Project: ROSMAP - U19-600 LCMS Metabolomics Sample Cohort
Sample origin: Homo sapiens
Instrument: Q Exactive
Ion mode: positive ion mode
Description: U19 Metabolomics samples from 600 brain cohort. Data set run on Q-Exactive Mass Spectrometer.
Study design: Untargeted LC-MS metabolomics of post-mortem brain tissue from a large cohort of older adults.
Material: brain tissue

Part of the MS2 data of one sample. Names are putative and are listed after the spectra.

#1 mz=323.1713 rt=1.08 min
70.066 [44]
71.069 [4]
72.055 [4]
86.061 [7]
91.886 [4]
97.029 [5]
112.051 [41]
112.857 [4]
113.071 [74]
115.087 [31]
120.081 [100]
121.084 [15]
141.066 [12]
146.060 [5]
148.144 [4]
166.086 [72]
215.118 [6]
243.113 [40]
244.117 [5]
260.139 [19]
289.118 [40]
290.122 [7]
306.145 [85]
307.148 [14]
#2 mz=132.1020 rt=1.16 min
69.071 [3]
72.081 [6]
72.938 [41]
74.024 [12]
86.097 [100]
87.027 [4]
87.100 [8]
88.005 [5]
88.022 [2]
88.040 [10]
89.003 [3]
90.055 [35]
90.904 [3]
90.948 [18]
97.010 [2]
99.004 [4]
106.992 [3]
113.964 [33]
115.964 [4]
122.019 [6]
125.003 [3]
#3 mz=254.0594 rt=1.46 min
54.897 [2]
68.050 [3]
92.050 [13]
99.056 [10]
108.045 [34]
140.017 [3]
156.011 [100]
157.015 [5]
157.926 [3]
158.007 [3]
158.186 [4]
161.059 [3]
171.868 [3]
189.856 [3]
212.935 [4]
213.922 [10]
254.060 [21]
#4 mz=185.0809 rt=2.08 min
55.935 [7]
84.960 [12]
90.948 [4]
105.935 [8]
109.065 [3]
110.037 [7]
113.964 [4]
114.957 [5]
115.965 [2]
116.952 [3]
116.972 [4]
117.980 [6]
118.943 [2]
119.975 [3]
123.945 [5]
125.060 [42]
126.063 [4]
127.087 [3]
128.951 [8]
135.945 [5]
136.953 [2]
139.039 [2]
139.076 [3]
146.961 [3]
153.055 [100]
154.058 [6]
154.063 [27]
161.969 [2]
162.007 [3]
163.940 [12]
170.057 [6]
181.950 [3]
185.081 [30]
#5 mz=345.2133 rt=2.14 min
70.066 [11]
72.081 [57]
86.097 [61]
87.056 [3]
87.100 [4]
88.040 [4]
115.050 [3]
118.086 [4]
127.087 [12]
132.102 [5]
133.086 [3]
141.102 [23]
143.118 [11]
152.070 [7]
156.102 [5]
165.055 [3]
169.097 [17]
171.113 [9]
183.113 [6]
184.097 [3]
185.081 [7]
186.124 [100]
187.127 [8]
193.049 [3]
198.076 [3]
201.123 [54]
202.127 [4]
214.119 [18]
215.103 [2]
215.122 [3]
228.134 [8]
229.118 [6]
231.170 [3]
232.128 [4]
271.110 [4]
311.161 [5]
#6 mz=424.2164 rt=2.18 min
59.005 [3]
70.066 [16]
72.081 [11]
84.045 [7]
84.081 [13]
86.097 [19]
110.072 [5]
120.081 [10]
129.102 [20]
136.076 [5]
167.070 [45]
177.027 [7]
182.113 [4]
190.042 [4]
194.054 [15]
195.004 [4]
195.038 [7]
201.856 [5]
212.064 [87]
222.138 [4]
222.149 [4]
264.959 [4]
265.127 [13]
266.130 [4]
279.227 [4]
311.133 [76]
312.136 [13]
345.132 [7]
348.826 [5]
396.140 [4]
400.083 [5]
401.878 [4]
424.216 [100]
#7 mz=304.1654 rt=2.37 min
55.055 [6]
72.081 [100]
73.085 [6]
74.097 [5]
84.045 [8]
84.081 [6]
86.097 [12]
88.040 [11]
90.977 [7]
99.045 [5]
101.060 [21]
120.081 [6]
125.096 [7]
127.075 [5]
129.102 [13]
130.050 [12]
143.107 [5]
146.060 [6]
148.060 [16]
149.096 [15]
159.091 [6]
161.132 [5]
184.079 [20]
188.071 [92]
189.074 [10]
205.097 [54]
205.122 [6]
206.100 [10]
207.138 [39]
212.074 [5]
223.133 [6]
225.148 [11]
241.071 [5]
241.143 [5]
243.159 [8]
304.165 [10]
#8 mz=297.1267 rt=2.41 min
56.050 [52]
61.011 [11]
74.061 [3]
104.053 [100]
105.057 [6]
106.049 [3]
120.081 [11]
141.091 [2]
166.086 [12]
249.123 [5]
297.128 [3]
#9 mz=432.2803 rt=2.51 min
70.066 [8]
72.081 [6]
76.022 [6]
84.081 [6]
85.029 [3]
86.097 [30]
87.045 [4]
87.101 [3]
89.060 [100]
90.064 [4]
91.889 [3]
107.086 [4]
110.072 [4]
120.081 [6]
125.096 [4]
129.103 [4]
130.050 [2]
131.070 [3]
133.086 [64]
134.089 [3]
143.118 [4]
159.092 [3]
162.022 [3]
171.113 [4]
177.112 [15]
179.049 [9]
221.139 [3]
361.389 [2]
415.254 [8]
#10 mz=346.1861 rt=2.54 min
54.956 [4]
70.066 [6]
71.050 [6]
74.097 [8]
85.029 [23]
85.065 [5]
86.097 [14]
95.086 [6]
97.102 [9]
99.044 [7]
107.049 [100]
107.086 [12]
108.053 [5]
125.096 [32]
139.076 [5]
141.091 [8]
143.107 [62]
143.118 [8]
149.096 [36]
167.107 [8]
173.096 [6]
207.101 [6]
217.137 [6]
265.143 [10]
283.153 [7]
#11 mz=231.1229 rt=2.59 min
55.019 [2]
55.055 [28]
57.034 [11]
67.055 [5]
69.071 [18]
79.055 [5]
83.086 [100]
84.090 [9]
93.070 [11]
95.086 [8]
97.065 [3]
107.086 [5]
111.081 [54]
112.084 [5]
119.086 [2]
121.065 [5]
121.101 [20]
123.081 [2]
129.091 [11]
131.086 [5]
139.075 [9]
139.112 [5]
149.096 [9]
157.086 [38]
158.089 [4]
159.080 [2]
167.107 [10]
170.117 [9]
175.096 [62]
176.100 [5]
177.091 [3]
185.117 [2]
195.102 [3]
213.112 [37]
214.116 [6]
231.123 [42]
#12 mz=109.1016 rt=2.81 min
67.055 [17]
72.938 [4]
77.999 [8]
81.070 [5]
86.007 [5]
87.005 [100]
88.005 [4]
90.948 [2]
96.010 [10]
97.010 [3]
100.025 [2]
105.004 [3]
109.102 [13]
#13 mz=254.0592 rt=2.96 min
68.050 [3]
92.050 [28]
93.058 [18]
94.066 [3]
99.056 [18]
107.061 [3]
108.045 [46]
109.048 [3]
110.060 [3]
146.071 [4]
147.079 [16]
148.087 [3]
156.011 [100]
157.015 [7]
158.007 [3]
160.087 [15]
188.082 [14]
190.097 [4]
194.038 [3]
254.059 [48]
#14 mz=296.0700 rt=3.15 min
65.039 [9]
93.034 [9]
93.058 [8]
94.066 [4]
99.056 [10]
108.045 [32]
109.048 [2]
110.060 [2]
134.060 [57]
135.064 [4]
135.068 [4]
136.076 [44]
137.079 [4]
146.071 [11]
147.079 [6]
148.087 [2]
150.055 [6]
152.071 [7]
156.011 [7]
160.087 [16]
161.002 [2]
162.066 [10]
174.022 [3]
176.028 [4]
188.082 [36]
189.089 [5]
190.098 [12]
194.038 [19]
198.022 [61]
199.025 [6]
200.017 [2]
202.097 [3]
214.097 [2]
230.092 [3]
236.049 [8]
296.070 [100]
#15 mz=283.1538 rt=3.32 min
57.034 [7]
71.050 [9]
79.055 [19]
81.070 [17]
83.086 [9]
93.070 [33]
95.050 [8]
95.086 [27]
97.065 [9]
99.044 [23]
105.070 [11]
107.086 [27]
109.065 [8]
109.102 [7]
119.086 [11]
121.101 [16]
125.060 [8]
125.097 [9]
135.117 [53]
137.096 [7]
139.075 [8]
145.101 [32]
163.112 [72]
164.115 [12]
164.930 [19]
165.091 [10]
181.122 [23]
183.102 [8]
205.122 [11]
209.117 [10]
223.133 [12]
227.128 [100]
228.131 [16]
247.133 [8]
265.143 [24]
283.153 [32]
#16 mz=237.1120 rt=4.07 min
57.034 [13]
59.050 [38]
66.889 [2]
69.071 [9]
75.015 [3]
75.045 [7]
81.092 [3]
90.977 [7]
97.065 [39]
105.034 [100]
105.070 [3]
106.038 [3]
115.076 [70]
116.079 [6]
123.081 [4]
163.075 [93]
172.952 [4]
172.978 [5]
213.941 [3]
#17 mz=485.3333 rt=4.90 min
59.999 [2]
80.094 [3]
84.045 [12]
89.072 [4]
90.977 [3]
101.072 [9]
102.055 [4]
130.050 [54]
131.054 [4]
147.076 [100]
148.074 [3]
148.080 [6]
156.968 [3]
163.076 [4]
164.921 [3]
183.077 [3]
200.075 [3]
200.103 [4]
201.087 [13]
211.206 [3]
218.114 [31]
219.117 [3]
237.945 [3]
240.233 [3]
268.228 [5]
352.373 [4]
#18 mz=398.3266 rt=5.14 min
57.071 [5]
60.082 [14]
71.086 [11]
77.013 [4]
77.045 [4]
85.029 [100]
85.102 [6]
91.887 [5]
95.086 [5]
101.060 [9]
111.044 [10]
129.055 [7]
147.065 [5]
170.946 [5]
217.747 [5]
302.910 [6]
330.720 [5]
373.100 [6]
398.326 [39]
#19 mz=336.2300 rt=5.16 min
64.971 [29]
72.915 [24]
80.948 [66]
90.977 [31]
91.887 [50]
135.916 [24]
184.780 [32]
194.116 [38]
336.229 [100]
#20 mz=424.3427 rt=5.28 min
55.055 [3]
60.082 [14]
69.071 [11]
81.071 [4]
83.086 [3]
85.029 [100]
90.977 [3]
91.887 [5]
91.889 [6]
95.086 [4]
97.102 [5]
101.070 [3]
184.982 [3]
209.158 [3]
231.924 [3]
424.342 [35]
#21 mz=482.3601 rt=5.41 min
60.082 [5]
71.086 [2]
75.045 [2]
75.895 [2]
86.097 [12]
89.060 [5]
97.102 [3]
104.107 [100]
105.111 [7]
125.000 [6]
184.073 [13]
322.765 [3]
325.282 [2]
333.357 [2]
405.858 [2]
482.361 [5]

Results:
1 (323.1713): Fragments: 306.145 C15H20N3O4+, 120.081 C8H10N+. C15H23N4O4+; most likely C15H22N4O4 as [M+H]+. No structure assigned. Likely class: Carboxylic acids and derivatives.
Possible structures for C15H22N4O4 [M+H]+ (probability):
- NC(=O)NCCCC(N)C(=O)NC(Cc1ccccc1)C(=O)O (in silico), p=0.21
- not listed, p=0.79
2 (132.1020): Main product ions: 90.055 C3H8NO2+, 86.097 C5H12N+. C6H14NO2+; most likely C6H13NO2 as [M+H]+. No structure assigned.
Possible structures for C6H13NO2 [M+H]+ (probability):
- Leucine, CC(C)CC(N)C(=O)O, p=0.14
- Isoleucine, CCC(C)C(N)C(=O)O, p=0.12
- Norleucine, CCCCC(N)C(=O)O, p=0.05
- not listed, p=0.69
3 (254.0594): C10H12N3O3S+; most likely C10H11N3O3S as [M+H]+. No structure assigned.
4 (185.0809): C9H13O4+; most likely C9H12O4 as [M+H]+. No structure assigned.
Possible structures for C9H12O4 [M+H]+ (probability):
- 3,4,5-Trimethoxyphenol, COc1cc(O)cc(OC)c1OC, p=0.28
- 2,4,5-trimethoxyphenol, COc1cc(OC)c(OC)cc1O, p=0.14
- 2,4,6-Trimethoxyphenol, COc1cc(OC)c(O)c(OC)c1, p=0.03
- not listed, p=0.55
5 (345.2133): C15H29N4O5+; most likely C15H28N4O5 as [M+H]+. No structure assigned.
6 (424.2164): C17H31N5NaO6+; most likely C17H31N5O6 as [M+Na]+. No structure assigned. This ion alone may not settle the call.
7 (304.1654): Fragment formulas: 207.138 C13H19O2+, 205.097 C11H13N2O2+, 188.071 C11H10NO2+, 72.081 C4H10N+. Val-trp, CC(C)C(N)C(=O)NC(Cc1c[nH]c2ccccc12)C(=O)O or a close isomer (C16H21N3O3, [M+H]+). Likely class: Carboxylic acids and derivatives.
Possible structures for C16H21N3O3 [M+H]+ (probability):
- Val-trp, CC(C)C(N)C(=O)NC(Cc1c[nH]c2ccccc12)C(=O)O, p=0.92
- 2-(2-aminopentanoylamino)-3-(1H-indol-3-yl)propanoic acid, CCCC(N)C(=O)NC(Cc1c[nH]c2ccccc12)C(=O)O, p=0.04
- not listed, p=0.04
8 (297.1267): H-Met-Phe-OH, C14H20N2O3S, [M+H]+, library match (level 2). SMILES CSCCC(N)C(=O)NC(Cc1ccccc1)C(=O)O
9 (432.2803): The ion is C18H42NO10+. Likely class: Organooxygen compounds.
10 (346.1861): Main product ions: 149.096 C10H13O+, 143.107 C8H15O2+, 107.049 C7H7O+. C16H28NO7+; most likely C16H24O7 as [M+NH4]+. No structure assigned.
Possible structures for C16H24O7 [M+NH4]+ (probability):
- Rhododendrin, CC(CCc1ccc(O)cc1)OC1OC(CO)C(O)C(O)C1O, p=0.47
- CC(O)CCc1ccc(OC2OC(CO)C(O)C(O)C2O)cc1, p=0.20
- not listed, p=0.33
11 (231.1229): C11H19O5+; most likely C11H18O5 as [M+H]+. No structure assigned.
Possible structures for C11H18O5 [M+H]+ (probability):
- 8-(oxiran-2-ylmethoxy)-8-oxooctanoic acid, O=C(O)CCCCCCC(=O)OCC1CO1, p=0.28
- not listed, p=0.72
12 (109.1016): No confident match or formula.
13 (254.0592): Fragments: 156.011 C6H6NO2S+, 108.045 C6H6NO+, 92.050 C6H6N+. The ion is C10H12N3O3S+.
14 (296.0700): [M+H]+ of Acetyl-sulfamethoxazole (C12H13N3O4S); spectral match. CC(=O)Nc1ccc(S(=O)(=O)Nc2cc(C)on2)cc1
15 (283.1538): Main product ions: 227.128 C12H19O4+, 163.112 C11H15O+, 135.117 C10H15+, 93.070 C7H9+. C15H23O5+; most likely C15H22O5 as [M+H]+. No structure assigned.
16 (237.1120): Fragment formulas: 163.075 C10H11O2+, 115.076 C6H11O2+, 105.034 C7H5O+, 97.065 C6H9O+. C13H17O4+; most likely C13H16O4 as [M+H]+. No structure assigned.
17 (485.3333): C24H45N4O6+; most likely C24H44N4O6 as [M+H]+. No structure assigned. Likely class: Carboxylic acids and derivatives.
Possible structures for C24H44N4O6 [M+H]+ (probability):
- CCCCCCCCCCCCCC(=O)NCC(=O)NC(C)C(=O)NC(CCC(N)=O)C(=O)O, p=0.49
- not listed, p=0.51
18 (398.3266): The ion is C23H44NO4+. Likely class: Fatty Acyls.
19 (336.2300): Unknown.
20 (424.3427): Fragments: 97.102 C7H13+, 85.029 C4H5O2+, 69.071 C5H9+, 60.082 C3H10N+. The ion is C25H46NO4+.
21 (482.3601): Fragment formulas: 184.073 C5H15NO4P+, 104.107 C5H14NO+. C24H52NO6P, seen as [M+H]+: LPC O-16:0. Branching and the place of the chain on the backbone are not determined.
